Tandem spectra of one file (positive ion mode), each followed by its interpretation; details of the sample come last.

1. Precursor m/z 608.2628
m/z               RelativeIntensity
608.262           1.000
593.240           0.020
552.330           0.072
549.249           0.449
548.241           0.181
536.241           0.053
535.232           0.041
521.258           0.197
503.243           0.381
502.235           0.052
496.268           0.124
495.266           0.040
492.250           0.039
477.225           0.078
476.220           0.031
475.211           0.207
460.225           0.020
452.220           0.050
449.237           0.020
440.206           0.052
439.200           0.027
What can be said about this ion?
Unassigned. It comes off at 18.6 min.

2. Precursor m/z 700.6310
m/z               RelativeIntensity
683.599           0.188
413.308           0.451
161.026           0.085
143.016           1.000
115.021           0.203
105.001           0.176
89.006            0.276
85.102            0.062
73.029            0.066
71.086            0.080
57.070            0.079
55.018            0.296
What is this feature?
No annotation. It comes off at 18.8 min.

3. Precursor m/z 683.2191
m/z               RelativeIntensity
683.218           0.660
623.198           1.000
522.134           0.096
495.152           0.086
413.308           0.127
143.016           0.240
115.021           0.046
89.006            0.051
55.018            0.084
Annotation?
Not annotated. It comes off at 18.5 min.

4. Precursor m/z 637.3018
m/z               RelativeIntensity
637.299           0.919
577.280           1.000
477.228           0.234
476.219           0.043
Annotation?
Unassigned. It comes off at 18.4 min.

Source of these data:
Sample origin: Solanum asperum
Mass spectrometer: Q Exactive Plus
Study design: Herbarium leaf specimens from 15 Solanum species were profiled by untargeted LC-MS/MS. The design is a survey of species chemistry, with no treatment groups.
Preparation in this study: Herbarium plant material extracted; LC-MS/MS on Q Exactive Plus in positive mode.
Sample: method: positive mode, Q Exactive Plus; material: herbarium plant specimen
Data set: RFA Herbarium Solanum samples 2018
